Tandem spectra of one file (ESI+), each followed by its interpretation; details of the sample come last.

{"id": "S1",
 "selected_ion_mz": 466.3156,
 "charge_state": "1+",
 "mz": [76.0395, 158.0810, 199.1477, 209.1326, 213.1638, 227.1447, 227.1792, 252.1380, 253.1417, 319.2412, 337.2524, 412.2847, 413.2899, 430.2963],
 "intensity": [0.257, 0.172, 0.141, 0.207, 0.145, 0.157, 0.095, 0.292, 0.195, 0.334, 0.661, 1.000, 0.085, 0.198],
 "ann": ["C2H6NO2+", "C7H12NO3+ (piece *C(C)CCC(=O)NCC(=O)O)", "C15H19+", "C16H17+", "C16H21+", "", "C17H23+", "", "", "C24H31+", "C24H33O+", "C26H38NO3+ (3 H2O lost)", "", "C26H40NO4+ (2 H2O lost)"]}
Result: Neutral formula C26H43NO6 ([M+H]+); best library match glycocholic acid, SMILES CC(CCC(=O)NCC(=O)O)C1CCC2C3C(O)CC4CC(O)CCC4(C)C3CC(O)C12C. (Steroids and steroid derivatives). Retention time: 4.5 min.

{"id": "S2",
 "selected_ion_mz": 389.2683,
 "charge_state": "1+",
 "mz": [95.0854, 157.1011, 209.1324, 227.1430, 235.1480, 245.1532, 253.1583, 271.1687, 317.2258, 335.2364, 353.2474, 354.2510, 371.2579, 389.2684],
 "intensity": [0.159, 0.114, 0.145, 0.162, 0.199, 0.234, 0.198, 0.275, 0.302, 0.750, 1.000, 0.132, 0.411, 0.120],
 "ann": ["C7H11+", "C12H13+", "C16H17+", "C16H19O+", "", "C16H21O2+", "", "C18H23O2+", "C24H29+ (H8O4 lost)", "C24H31O+ (3 H2O lost)", "C24H33O2+ (2 H2O lost)", "", "C24H35O3+ (H2O lost)", "C24H37O4+ (precursor)"]}
Result: Composition C24H37O4+; not identified further. Likely class: Steroids and steroid derivatives. Estimated probability 1.00. Retention time: 4.6 min.

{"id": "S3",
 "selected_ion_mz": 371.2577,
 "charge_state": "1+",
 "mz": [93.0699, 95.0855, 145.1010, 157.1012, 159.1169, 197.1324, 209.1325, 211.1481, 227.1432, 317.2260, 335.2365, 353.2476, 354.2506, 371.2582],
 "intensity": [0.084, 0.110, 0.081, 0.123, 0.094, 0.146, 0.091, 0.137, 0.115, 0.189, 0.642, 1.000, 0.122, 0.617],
 "ann": ["C7H9+", "C7H11+", "C11H13+", "C12H13+", "C12H15+", "C15H17+", "C16H17+", "C16H19+", "C16H19O+", "C24H29+ (3 H2O lost)", "C24H31O+ (2 H2O lost)", "C24H33O2+ (H2O lost)", "", "C24H35O3+ (precursor)"]}
Result: Composition C24H35O3+; not identified further. Likely class: Steroids and steroid derivatives. Estimated probability 1.00. Retention time: 4.6 min.

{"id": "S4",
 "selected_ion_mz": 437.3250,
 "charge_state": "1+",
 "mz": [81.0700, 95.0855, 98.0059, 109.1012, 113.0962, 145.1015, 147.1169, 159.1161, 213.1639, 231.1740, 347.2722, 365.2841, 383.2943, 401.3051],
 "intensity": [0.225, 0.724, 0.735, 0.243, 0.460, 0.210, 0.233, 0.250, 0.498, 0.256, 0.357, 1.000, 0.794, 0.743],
 "ann": ["C6H9+", "C7H11+", "", "C8H13+", "C7H13O+", "C11H13+", "C11H15+", "C12H15+", "C16H21+", "C16H23O+", "C26H35+ (H10O5 lost)", "C26H37O+ (H8O4 lost)", "C26H39O2+ (3 H2O lost)", "C26H41O3+ (2 H2O lost)"]}
Result: C26H45O5+; most likely C26H44O5 as [M+H]+. No structure assigned. Likely class: Steroids and steroid derivatives. Estimated probability 0.77. Retention time: 4.5 min.

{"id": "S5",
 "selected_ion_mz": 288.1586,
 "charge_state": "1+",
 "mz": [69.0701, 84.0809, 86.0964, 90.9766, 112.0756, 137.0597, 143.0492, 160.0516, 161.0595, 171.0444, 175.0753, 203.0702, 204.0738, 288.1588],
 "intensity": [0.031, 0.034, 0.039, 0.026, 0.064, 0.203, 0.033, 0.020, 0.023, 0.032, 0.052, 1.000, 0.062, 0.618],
 "ann": ["", "", "", "", "C6H10NO+", "C8H9O2+", "", "", "", "", "C11H11O2+", "C12H11O3+ (C5H11N lost)", "", "C17H22NO3+ (precursor)"]}
Result: Composition C17H22NO3+; not identified further. Likely class: Phenols. Estimated probability 1.00. Retention time: 4.6 min.

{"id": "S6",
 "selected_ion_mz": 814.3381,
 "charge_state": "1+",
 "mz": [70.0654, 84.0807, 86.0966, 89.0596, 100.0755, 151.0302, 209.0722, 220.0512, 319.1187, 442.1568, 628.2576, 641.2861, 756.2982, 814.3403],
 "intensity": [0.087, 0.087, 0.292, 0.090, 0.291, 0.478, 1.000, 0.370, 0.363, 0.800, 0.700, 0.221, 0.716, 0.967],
 "ann": ["C4H8N+", "C5H10N+", "C5H12N+", "", "C5H10NO+", "C5H8N2NaS+", "C8H14N2NaOS+", "", "", "", "", "", "", "C40H53N7NaO6S2+ (precursor)"]}
Result: C40H53N7NaO6S2+; most likely C40H53N7O6S2 as [M+Na]+. No structure assigned. Likely class: Carboxylic acids and derivatives. Estimated probability 0.93. Retention time: 4.6 min.
Ranked candidates for C40H53N7O6S2 [M+Na]+: CN(Cc1csc(C(C)(C)O)n1)C(=O)NC(CCN1CCOCC1)C(=O)NC(CCC(Cc1ccccc1)NC(=O)OCc1cncs1)Cc1ccccc1 0.49 | CC(CO)c1nc(CN(C)C(=O)NC(CCN2CCOCC2)C(=O)NC(CCC(Cc2ccccc2)NC(=O)OCc2cncs2)Cc2ccccc2)cs1 (in silico) 0.03 | none of these 0.48

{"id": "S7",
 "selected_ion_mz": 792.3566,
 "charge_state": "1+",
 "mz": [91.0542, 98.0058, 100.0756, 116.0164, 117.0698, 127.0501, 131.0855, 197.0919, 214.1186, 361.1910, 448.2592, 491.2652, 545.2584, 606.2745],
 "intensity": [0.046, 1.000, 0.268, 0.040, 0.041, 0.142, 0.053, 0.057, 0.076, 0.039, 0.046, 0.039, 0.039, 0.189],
 "ann": ["C7H7+", "C4H4NS+", "C5H10NO+", "C4H6NOS+", "C9H9+", "C5H7N2O2+", "C10H11+", "C9H13N2O3+", "C9H16N3O3+", "", "", "", "", "C32H40N5O5S+"]}
Result: Level 3: related to the [M+H]+ ion of Cobicistat, CC(C)c1nc(CN(C)C(=O)NC(CCN2CCOCC2)C(=O)NC(CCC(Cc2ccccc2)NC(=O)OCc2cncs2)Cc2ccccc2)cs1, with +O (+15.9949 Da). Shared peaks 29, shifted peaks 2. That gives C40H53N7O6S2 ([M+H]+). Likely change: an extra oxygen (hydroxylated or oxidized form). Retention time: 4.6 min.

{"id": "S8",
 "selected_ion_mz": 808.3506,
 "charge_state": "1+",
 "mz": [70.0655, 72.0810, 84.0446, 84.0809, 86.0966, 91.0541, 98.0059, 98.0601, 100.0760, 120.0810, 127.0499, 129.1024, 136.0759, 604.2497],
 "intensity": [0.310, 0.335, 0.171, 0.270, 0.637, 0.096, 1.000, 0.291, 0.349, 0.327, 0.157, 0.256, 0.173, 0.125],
 "ann": ["C4H8N+", "C4H10N+", "C4H6NO+", "C5H10N+", "C5H12N+", "C7H7+", "C4H4NS+", "C5H8NO+", "C5H10NO+", "C8H10N+", "C5H7N2O2+", "C6H13N2O+", "C8H10NO+", ""]}
Result: C40H54N7O7S2+; most likely C40H53N7O7S2 as [M+H]+. No structure assigned. Likely class: Carboxylic acids and derivatives. Estimated probability 0.92. Retention time: 4.5 min.
Ranked candidates for C40H53N7O7S2 [M+H]+: CN(Cc1csc(C(C)(C)O)n1)C(=O)NC(CCN1CCOCC1)C(=O)NC(Cc1ccccc1)CC(O)C(Cc1ccccc1)NC(=O)OCc1cncs1 (in silico) 0.12 | none of these 0.88

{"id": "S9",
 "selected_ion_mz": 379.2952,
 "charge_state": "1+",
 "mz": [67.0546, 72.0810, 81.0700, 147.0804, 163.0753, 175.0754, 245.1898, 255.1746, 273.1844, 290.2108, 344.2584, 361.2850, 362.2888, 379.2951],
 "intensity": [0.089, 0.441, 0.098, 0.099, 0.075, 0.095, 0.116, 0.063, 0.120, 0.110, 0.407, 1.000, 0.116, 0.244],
 "ann": ["C5H7+", "C4H10N+", "C6H9+", "C10H11O+", "C10H11O2+", "C11H11O2+", "C17H25O+", "", "", "C18H28NO2+ (C4H11NO lost)", "C22H34NO2+ (H2O + NH3 lost)", "C22H37N2O2+ (H2O lost)", "", "C22H39N2O3+ (precursor)"]}
Result: C22H39N2O3+; most likely C22H38N2O3 as [M+H]+. No structure assigned. Estimated probability 0.89. Retention time: 4.6 min.

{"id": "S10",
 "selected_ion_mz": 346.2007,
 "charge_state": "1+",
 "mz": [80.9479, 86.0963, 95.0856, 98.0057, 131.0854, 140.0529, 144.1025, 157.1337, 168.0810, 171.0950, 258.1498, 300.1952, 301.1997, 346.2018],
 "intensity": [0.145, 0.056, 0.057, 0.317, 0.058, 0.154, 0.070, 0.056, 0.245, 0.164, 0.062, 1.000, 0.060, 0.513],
 "ann": ["", "C5H12N+", "C7H11+", "", "C10H11+", "", "C7H14NO2+", "", "C12H10N+", "", "C16H20NO2+ (C4H8O2 lost)", "C19H26NO2+ (CH2O2 lost)", "", "C20H28NO4+ (precursor)"]}
Result: Composition C20H28NO4+; not identified further. Estimated probability 0.92. Retention time: 4.6 min.

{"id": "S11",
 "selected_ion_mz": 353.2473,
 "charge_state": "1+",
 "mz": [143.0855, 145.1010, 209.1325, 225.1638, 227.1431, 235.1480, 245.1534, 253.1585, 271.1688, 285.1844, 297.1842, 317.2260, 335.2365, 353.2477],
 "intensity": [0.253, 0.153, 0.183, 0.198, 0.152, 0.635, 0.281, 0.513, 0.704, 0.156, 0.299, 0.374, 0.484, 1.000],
 "ann": ["C11H11+", "C11H13+", "C16H17+", "C17H21+", "C16H19O+", "C18H19+", "C16H21O2+", "C18H21O+", "C18H23O2+ (C6H10 lost)", "C19H25O2+ (C5H8 lost)", "C20H25O2+ (C4H8 lost)", "C24H29+ (2 H2O lost)", "C24H31O+ (H2O lost)", "C24H33O2+ (precursor)"]}
Result: Composition C24H33O2+; not identified further. Likely class: Steroids and steroid derivatives. Estimated probability 0.99. Retention time: 4.6 min.

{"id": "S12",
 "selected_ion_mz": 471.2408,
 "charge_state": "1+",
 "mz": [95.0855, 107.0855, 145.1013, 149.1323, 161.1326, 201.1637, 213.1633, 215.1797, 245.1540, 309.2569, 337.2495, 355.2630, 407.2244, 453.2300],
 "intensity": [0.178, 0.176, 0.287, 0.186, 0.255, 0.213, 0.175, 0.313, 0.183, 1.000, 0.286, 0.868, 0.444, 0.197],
 "ann": ["C7H11+", "C8H11+", "C11H13+", "C11H17+", "C12H17+", "C15H21+", "C16H21+", "C16H23+", "C16H21O2+", "C23H33+", "", "", "C23H35O4S+ (CH2O2 + H2O lost)", "C24H37O6S+ (H2O lost)"]}
Result: Level 3: related to the [M+H]+ ion of 12-Ketolithocholic acid, CC(CCC(=O)O)C1CCC2C3CCC4CC(O)CCC4(C)C3CC(=O)C12C, with +O3S (+79.9568 Da). 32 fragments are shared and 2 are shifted. Ion C24H39O7S+, neutral C24H38O7S. Treat the relationship as a lead only. Retention time: 4.5 min.

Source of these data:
Source: Homo sapiens
Instrument: Q Exactive
Preparation in this study: Fecal samples (200 mg in 1 ml) extracted and analysed by C18 reversed-phase UHPLC on a Thermo Q Exactive in positive mode.
This injection: material: stool; method: C18 RP UHPLC positive, Q Exactive; treatment: stored in buffer
Dataset: Neurogerm Core buffer-stored samples.
MassIVE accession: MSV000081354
